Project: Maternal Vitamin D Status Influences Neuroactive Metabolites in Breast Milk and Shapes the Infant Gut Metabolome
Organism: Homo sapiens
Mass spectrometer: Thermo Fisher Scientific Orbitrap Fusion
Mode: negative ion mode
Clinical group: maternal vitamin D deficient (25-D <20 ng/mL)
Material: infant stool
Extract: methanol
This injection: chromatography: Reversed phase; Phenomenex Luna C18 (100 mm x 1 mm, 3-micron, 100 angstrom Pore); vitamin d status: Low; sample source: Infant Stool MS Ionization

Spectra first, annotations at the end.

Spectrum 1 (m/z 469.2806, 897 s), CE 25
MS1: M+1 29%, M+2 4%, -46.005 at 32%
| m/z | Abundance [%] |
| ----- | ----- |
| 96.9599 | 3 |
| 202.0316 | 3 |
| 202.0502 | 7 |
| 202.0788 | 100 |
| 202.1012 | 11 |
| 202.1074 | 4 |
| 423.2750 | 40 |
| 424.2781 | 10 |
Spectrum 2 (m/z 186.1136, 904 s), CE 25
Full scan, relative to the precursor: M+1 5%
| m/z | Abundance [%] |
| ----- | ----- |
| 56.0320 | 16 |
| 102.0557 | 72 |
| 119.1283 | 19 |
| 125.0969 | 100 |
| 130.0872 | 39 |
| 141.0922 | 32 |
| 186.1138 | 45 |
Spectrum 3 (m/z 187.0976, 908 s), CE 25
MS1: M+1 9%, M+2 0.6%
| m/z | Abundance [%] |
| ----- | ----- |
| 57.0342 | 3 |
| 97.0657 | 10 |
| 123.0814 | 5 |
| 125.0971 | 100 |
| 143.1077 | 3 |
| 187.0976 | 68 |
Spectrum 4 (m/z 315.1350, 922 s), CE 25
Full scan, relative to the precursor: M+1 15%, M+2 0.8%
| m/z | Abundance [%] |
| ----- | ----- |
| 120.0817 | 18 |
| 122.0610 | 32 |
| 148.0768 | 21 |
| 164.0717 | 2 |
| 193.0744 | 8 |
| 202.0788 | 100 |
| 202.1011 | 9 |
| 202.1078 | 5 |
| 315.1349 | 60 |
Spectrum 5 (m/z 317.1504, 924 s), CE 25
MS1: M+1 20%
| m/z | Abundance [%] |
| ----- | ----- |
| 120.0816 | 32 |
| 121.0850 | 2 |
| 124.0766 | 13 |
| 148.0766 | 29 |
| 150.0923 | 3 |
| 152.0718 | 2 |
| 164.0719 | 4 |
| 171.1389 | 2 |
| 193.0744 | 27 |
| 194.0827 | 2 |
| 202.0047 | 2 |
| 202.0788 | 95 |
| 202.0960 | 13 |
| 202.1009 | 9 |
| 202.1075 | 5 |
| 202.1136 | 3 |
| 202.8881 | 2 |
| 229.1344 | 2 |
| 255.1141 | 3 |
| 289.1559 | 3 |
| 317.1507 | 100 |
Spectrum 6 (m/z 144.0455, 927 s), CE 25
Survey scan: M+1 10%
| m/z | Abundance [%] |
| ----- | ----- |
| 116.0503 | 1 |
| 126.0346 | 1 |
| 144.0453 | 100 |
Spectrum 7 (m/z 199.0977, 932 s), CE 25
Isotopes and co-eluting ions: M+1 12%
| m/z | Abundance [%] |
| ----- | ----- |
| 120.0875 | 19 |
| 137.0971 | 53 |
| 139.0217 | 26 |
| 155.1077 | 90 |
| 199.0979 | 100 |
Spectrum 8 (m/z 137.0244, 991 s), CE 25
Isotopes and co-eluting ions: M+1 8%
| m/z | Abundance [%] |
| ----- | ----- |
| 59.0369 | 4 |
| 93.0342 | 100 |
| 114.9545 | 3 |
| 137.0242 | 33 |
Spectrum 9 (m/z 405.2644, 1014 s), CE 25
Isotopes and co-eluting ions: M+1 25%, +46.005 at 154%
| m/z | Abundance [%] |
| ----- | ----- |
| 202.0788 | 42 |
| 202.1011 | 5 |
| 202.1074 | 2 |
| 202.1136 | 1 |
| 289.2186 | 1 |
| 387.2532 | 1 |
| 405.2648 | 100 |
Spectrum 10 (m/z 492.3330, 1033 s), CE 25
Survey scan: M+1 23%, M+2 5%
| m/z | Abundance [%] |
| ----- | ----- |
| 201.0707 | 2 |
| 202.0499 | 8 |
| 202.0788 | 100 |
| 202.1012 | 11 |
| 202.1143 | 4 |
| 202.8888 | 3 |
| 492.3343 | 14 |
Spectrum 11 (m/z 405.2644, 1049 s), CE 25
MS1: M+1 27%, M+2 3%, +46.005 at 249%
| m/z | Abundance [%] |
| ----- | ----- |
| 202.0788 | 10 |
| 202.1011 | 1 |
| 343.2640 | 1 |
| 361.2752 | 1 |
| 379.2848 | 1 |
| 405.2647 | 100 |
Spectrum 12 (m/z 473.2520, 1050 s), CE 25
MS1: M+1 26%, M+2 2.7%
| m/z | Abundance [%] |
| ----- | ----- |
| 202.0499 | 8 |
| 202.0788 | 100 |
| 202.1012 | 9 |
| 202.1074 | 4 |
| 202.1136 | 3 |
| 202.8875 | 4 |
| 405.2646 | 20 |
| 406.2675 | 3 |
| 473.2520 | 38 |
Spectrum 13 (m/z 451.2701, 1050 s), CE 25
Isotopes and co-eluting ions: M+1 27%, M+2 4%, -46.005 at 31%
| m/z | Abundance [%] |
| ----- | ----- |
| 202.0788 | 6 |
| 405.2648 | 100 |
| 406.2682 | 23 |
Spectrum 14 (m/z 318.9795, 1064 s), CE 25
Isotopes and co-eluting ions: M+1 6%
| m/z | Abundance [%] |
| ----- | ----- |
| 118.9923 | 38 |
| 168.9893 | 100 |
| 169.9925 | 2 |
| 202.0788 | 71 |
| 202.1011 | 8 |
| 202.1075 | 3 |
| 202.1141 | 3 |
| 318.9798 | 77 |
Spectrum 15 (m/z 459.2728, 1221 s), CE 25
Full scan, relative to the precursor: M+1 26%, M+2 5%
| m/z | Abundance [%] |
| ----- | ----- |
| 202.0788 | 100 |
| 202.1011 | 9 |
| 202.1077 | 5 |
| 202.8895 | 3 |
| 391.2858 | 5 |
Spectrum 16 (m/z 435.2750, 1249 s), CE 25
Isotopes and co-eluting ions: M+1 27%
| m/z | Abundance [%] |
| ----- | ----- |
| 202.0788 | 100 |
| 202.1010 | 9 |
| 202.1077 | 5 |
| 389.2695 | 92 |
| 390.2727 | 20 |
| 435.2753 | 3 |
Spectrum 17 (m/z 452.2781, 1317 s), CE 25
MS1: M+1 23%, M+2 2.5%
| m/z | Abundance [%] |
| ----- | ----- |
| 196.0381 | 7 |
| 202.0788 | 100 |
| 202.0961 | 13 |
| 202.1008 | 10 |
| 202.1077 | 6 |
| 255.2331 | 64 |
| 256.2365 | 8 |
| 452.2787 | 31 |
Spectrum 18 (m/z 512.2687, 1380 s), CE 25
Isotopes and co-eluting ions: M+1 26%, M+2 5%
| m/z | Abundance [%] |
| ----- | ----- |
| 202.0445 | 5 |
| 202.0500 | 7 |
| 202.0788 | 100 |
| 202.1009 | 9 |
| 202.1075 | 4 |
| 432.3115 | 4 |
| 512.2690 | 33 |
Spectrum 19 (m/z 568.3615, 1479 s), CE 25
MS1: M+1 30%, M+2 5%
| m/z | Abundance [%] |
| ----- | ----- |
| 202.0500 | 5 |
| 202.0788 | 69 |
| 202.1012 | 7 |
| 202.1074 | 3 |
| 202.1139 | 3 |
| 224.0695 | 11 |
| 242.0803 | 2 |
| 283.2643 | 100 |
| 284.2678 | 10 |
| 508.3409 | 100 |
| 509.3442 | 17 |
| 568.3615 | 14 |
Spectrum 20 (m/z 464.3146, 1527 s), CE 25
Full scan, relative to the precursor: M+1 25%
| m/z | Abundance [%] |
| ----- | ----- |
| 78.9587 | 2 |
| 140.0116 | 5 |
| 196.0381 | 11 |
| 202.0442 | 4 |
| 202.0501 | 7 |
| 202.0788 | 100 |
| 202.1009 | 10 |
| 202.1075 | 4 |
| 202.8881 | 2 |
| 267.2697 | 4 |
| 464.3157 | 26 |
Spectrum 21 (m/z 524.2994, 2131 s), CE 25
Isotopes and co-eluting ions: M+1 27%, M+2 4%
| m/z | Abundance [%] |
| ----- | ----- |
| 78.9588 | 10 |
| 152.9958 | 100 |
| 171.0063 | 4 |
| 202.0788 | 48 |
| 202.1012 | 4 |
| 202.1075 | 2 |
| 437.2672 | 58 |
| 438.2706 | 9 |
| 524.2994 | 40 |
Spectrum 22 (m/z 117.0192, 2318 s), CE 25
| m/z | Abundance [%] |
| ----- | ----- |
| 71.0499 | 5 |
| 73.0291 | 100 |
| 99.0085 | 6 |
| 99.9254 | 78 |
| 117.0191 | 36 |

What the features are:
1 (469.2806): The ion is C25H41O8-.
Peak assignments: 423.2750 C24H39O6- loss of CH2O2
2 (186.1136): C9H16NO3-; most likely C9H17NO3 as [M-H]-. No structure assigned. Confidence 0.77.
Peak assignments: 102.0557 C4H8NO2- loss of C5H8O; 125.0969 C8H13O- loss of CH3NO2; 130.0872 C6H12NO2- loss of C3H4O; 141.0922 C8H13O2- loss of CH3NO; 186.1138 C9H16NO3- precursor
3 (187.0976): C9H16O4, seen as [M-H]-. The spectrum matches Azelaic acid, O=C(O)CCCCCCCC(=O)O (MSI level 2). In shorthand, FA 9:1;O2. (Lipids and lipid-like molecules / Fatty Acyls).
Peak assignments: 57.0342 C3H5O- loss of C6H10O3; 97.0657 C6H9O- loss of C3H6O3; 123.0814 C8H11O- loss of CH2O2 + H2O; 125.0971 C8H13O- loss of CH2O3; 143.1077 C8H15O2- loss of CO2; 187.0976 C9H15O4- precursor
4 (315.1350): Ion C17H19N2O4-; neutral C17H20N2O4, RDBE 9; structure open.
Peak assignments: 120.0817 C8H10N- loss of C9H9NO4; 122.0610 C7H8NO- loss of C10H11NO3; 148.0768 C9H10NO- loss of C8H9NO3; 315.1349 C17H19N2O4- precursor
5 (317.1504): Formula C17H22N2O4 ([M-H]-), rings plus double bonds: 8. No structure assigned.
Peak assignments: 120.0816 C8H10N- loss of C9H11NO4; 124.0766 C7H10NO- loss of C10H11NO3; 148.0766 C9H10NO- loss of C8H11NO3; 164.0719 C9H10NO2- loss of C8H11NO2; 193.0744 C10H11NO3-•; 317.1507 C17H21N2O4- precursor
6 (144.0455): C9H6NO-; most likely C9H7NO as [M-H]-. No structure assigned.
Peak assignments: 116.0503 C8H6N- loss of CO; 144.0453 C9H6NO- precursor
Possible structures for C9H7NO [M-H]- (probability): Indole-3-carboxaldehyde, O=Cc1c[nH]c2ccccc12: 16%; Benzoylacetonitrile, N#CCC(=O)c1ccccc1: 8%; none of these: 76%
7 (199.0977): C10H15O4-; most likely C10H16O4 as [M-H]-. No structure assigned. Confidence 0.95.
Peak assignments: 137.0971 C9H13O- loss of CH2O3; 155.1077 C9H15O2- loss of CO2; 199.0979 C10H15O4- precursor
Possible structures for C10H16O4 [M-H]- (probability): 2,7-dimethyloct-4-enedioic acid, CC(CC=CCC(C)C(=O)O)C(=O)O: 28%; none of these: 72%
8 (137.0244): C7H5O3-; most likely C7H6O3 as [M-H]-. No structure assigned. Confidence 0.98.
Peak assignments: 93.0342 C6H5O- loss of CO2; 137.0242 C7H5O3- precursor
Possible structures for C7H6O3 [M-H]- (probability): Salicylic acid, O=C(O)c1ccccc1O: 36%; 4-Hydroxybenzoic acid, O=C(O)c1ccc(O)cc1: 3%; none of these: 61%
9 (405.2644): C24H37O5-; most likely C24H38O5 as [M-H]-. No structure assigned.
Possible structures for C24H38O5 [M-H]- (probability): 7-Ketodeoxycholic acid, CC(CCC(=O)O)C1CCC2C3C(=O)CC4CC(O)CCC4(C)C3CC(O)C12C: 18%; none of these: 82%
10 (492.3330): C28H46NO6- fits the precursor and fragments; [M-H]- of C28H47NO6. Structure not assigned.
Peak assignments: 202.0499 C11H8NO3-; 492.3343 C28H46NO6- precursor
11 (405.2644): C24H37O5-; most likely C24H38O5 as [M-H]-. No structure assigned. Confidence 0.96.
Peak assignments: 343.2640 C23H35O2- loss of CH2O3; 405.2647 C24H37O5- precursor
Possible structures for C24H38O5 [M-H]- (probability): 7-Ketodeoxycholic acid, CC(CCC(=O)O)C1CCC2C3C(=O)CC4CC(O)CCC4(C)C3CC(O)C12C: 18%; none of these: 82%
12 (473.2520): The ion is C25H38NaO7-. Another ion of the same compound would help confirm this.
Peak assignments: 405.2646 C24H37O5- loss of CHNaO2; 473.2520 C25H38NaO7- precursor
13 (451.2701): The ion is C25H39O7-.
Peak assignments: 405.2648 C24H37O5- loss of CH2O2
14 (318.9795): No annotation.
15 (459.2728): The ion is C25H40NaO6-. Another ion of the same compound would help confirm this.
16 (435.2750): The ion is C25H39O6-. Likely class: Steroids and steroid derivatives. Confidence 0.90.
Peak assignments: 389.2695 C24H37O4- loss of CH2O2; 435.2753 C25H39O6- precursor
17 (452.2781): LPE 16:0, C21H44NO7P, [M-H]-; lysophosphatidylethanolamine by its class-specific fragments.
Peak assignments: 196.0381 C5H11NO5P-; 255.2331 C16H31O2- loss of C5H12NO5P; 452.2787 C21H43NO7P- precursor
18 (512.2687): Formula only (level 4): C24H37F2N5O5, [M-H]-.
Peak assignments: 202.0500 C11H8NO3-; 512.2690 C24H36F2N5O5- precursor
19 (568.3615): Fragments are those of a lysophosphatidylcholine. Mass fits LPC 18:0, C26H54NO7P, as [M+HCOO]-.
Peak assignments: 202.0500 C11H8NO3-; 224.0695 C7H15NO5P-; 283.2643 C18H35O2-; 508.3409 C25H51NO7P- loss of C2H4O2; 568.3615 C27H55NO9P- precursor
20 (464.3146): Ion C23H47NO6P-; neutral C23H48NO6P, RDBE 1; structure open.
Peak assignments: 140.0116 C2H7NO4P-; 196.0381 C5H11NO5P-; 464.3157 C23H47NO6P- precursor
21 (524.2994): [M-H]- of C24H48NO9P. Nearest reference: LPS 18:0; the fit is partial. Class: lysophosphatidylserine.
Peak assignments: 78.9588 O3P-; 152.9958 C3H6O5P-; 171.0063 C3H8O6P-; 437.2672 C21H42O7P- loss of C3H5NO2; 524.2994 C24H47NO9P- precursor
22 (117.0192): C4H5O4-; most likely C4H6O4 as [M-H]-. No structure assigned. Confidence 0.99.
Peak assignments: 73.0291 C3H5O2- loss of CO2; 99.0085 C4H3O3- loss of H2O; 117.0191 C4H5O4- precursor
Possible structures for C4H6O4 [M-H]- (probability): Succinic acid, O=C(O)CCC(=O)O: 38%; none of these: 62%
